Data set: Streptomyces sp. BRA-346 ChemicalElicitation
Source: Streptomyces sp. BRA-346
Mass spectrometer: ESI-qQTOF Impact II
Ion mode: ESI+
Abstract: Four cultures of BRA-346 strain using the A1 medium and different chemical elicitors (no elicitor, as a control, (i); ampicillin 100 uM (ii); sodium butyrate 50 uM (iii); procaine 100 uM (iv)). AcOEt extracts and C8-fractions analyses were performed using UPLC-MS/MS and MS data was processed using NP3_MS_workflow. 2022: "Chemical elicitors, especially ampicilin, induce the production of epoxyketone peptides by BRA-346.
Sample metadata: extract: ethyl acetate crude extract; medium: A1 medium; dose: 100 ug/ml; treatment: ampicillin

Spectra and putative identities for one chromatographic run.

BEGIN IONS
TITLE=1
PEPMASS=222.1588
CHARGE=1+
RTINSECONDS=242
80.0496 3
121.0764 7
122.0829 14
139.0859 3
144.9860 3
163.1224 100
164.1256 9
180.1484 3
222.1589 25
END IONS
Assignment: Likely formula C12H19N3O ([M+H]+, ion C12H20N3O+). (p = 0.97)

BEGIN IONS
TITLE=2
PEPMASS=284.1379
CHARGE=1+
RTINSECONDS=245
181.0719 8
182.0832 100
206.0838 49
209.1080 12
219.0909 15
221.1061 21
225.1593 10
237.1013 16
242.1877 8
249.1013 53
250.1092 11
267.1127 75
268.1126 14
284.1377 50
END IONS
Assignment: Likely formula C16H17N3O2 ([M+H]+, ion C16H18N3O2+). (p = 0.99).
Structure candidates for C16H17N3O2 [M+H]+, most likely first: 0.16 NC(=O)C(CCO)Cc1nccc2c1[nH]c1ccccc12 (in silico) | 0.84 not listed

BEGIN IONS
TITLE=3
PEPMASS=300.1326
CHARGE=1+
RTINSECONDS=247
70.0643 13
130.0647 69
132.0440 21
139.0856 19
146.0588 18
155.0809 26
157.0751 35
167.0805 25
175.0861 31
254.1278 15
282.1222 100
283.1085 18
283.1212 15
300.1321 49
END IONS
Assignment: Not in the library, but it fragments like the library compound (CC(C)CC1NC(=O)C2CC3(O)c4ccccc4NC3N2C1=O) offset by -16.0313 = -CH4. That gives C16H17N3O3 ([M+H]+). The scaffold is a hypothesis.

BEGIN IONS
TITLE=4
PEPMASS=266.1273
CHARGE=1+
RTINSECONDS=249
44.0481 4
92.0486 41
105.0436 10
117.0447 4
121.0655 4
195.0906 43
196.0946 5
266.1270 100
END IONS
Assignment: Ion formula probably C16H16N3O+. (p = 0.73)

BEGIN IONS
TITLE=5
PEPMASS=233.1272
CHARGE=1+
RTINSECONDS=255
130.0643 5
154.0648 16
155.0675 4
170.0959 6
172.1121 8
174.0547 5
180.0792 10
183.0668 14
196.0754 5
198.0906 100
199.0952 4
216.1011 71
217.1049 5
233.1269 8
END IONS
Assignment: Likely formula C13H16N2O2 ([M+H]+, ion C13H17N2O2+). (p = 0.75)

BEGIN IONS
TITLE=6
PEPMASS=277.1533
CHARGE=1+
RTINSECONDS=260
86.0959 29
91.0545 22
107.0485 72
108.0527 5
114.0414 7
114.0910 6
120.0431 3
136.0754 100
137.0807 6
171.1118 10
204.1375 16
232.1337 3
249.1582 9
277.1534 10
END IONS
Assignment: C15H20N2O3, seen as [M+H]+. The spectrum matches Cyclo(Tyr-Leu), C1(=O)NC(Cc2ccc(O)cc2)C(=O)NC1CC(C)C (MSI level 2). No standard was run, so an isomer is possible.

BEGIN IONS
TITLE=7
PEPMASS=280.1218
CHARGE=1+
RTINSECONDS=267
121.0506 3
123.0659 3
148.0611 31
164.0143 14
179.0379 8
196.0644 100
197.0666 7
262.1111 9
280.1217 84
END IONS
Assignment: Likely formula C12H17N5OS ([M+H]+, ion C12H18N5OS+). (p = 0.99)

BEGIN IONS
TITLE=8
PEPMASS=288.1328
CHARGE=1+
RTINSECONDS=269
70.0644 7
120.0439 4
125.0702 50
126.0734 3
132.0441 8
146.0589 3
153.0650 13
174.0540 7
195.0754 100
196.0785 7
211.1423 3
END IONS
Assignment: The ion is C15H18N3O3+. (p = 1.00)

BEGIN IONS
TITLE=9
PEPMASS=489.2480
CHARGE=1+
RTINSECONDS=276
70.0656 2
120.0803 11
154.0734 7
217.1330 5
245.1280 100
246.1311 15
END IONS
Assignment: The ion is C28H33N4O4+. (p = 1.00)

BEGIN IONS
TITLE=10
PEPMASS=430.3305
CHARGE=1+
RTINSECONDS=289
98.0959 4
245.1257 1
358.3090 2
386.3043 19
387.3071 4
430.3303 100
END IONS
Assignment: The ion is C27H44NO3+. (p = 0.98)

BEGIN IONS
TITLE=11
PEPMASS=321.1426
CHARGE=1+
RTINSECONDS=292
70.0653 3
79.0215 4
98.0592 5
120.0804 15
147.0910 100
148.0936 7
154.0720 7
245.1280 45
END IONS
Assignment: The ion is C16H21N2O5+. This ion alone may not settle the call. (p = 0.92)

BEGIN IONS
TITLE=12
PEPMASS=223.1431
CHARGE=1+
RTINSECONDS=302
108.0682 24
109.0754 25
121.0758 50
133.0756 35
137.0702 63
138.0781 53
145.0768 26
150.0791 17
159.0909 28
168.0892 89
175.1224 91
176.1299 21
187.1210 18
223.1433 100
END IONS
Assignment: The ion is C12H19N2O2+. (p = 0.99)

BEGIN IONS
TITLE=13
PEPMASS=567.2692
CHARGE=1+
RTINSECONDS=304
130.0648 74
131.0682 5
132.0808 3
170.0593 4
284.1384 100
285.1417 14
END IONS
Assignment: The ion is C32H35N6O4+. Likely class: Carboxylic acids and derivatives. (p = 1.00)

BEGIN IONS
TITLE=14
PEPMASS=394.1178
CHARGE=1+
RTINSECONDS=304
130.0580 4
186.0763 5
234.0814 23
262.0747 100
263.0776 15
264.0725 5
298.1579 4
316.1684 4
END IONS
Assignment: Likely formula C16H19N5O5S ([M+H]+, ion C16H20N5O5S+). Likely class: Purine nucleosides. (p = 0.98)

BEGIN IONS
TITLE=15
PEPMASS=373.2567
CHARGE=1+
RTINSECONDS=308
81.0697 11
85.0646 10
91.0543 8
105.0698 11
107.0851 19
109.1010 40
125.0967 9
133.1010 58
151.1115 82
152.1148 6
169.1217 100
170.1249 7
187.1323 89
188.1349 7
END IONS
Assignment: The ion is C20H37O6+. (p = 0.99)

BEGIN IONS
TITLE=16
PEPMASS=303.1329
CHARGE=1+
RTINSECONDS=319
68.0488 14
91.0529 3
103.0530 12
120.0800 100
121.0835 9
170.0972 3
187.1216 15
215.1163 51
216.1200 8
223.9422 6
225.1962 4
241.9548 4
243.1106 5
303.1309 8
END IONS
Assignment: Likely formula C16H18N2O4 ([M+H]+, ion C16H19N2O4+). Likely class: Carboxylic acids and derivatives. (p = 0.99)

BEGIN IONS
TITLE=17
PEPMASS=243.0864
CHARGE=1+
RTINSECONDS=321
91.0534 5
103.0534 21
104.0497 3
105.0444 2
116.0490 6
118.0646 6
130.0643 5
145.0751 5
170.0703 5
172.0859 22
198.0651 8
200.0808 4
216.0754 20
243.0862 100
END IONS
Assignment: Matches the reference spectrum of lumichrome. Formula C12H10N4O2, ion [M+H]+, structure Cc1cc2nc3nc(O)nc(O)c3nc2cc1C. Compound class: Organoheterocyclic compounds > Pteridines and derivatives.

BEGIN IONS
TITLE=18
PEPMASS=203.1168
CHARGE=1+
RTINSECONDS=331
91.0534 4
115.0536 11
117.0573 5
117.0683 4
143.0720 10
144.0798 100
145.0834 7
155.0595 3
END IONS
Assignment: Putatively N-Acetyltryptamine (C12H14N2O, [M+H]+): c1cccc2c(CCNC(C)=O)c[nH]c12 Regioisomers cannot be ruled out by MS2.

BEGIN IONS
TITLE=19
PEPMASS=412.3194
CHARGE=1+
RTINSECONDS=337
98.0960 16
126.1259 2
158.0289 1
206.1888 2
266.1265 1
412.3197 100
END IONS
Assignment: The ion is C27H42NO2+. (p = 1.00)

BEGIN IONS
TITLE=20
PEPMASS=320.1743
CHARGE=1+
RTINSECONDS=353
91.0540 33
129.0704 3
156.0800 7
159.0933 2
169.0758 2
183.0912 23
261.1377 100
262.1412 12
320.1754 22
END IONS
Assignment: Likely formula C20H21N3O ([M+H]+, ion C20H22N3O+). (p = 0.98).
Structure candidates for C20H21N3O [M+H]+, most likely first: 0.17 CC(=O)NC(Cc1ccccc1)c1ncc(Cc2ccccc2)[nH]1 (in silico) | 0.83 not listed

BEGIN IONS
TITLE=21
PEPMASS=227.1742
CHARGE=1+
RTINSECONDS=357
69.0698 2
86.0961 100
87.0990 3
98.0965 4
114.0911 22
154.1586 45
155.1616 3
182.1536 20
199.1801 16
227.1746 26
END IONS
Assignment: The ion is C12H23N2O2+. Likely class: Carboxylic acids and derivatives. (p = 1.00)

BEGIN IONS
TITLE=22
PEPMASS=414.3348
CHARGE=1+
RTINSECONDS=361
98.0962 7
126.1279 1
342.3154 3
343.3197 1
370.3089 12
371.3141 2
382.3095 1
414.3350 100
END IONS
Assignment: Likely formula C27H43NO2 ([M+H]+, ion C27H44NO2+). (p = 0.82).
Structure candidates for C27H43NO2 [M+H]+, most likely first: 0.22 Ziebeimine, CC1CCC2C(C)C3=C(CN2C1)C1CC2C(CC(O)C4CC(O)CCC42C)C1CC3 | 0.14 Rubijervine, CC1CCC2C(C)C3C(CC4C5CC=C6CC(O)CCC6(C)C5CC(O)C43C)N2C1 | 0.64 not listed

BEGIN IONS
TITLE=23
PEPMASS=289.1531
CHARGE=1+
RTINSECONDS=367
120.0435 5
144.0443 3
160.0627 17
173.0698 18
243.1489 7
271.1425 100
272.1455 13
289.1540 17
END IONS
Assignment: Likely formula C16H20N2O3 ([M+H]+, ion C16H21N2O3+). Likely class: Diazanaphthalenes. (p = 0.99).
Structure candidates for C16H20N2O3 [M+H]+, most likely first: 0.14 O=C(O)CCCCCCCc1nc(=O)c2ccccc2[nH]1 (in silico) | 0.86 not listed

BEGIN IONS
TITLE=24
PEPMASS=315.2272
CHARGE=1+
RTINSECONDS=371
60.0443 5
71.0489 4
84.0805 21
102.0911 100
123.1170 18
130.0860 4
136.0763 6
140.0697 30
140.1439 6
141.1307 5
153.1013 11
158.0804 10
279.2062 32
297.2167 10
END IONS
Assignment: Likely formula C16H30N2O4 ([M+H]+, ion C16H31N2O4+). Likely class: Carboxylic acids and derivatives. (p = 0.98)

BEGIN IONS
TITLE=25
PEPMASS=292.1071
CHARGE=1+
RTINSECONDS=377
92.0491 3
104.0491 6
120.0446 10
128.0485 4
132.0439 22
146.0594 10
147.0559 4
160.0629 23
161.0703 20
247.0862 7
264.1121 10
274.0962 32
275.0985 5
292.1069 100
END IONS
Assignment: Likely formula C17H13N3O2 ([M+H]+, ion C17H14N3O2+). (p = 0.99).
Structure candidates for C17H13N3O2 [M+H]+, most likely first: 0.13 O=C1Nc2ccccc2C1Cc1nc2ccccc2c(=O)[nH]1 (in silico) | 0.08 O=c1c2ccccc2nc2n1C1Nc3ccccc3C1(O)C2 | 0.79 not listed

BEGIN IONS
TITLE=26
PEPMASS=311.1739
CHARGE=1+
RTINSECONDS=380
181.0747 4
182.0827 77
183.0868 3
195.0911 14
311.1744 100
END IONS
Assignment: Likely formula C19H22N2O2 ([M+H]+, ion C19H23N2O2+). (p = 0.98).
Structure candidates for C19H22N2O2 [M+H]+, most likely first: 0.17 O=C(O)CCCCCCCc1nccc2c1[nH]c1ccccc12 (in silico) | 0.83 not listed

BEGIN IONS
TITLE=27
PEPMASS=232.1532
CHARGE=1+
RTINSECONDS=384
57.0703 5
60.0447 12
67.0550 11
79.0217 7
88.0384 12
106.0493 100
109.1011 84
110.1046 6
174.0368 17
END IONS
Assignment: The ion is C11H22NO4+. (p = 1.00)

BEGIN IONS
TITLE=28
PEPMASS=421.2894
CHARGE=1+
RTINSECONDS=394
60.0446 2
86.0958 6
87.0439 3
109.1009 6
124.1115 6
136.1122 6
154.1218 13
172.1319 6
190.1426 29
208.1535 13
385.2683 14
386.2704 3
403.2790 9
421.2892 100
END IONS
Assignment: Ion formula probably C20H41N2O7+. (p = 0.51)

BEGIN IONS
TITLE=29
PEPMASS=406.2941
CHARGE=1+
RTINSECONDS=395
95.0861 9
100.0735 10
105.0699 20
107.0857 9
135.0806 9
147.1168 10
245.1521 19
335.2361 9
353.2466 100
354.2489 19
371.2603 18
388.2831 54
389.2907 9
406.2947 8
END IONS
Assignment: The ion is C24H40NO4+. (p = 1.00)

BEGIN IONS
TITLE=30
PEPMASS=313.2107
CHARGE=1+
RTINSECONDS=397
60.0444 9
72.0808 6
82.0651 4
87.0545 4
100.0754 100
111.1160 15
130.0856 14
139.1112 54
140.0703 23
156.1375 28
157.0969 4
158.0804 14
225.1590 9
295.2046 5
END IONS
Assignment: The ion is C16H29N2O4+. (p = 0.99)
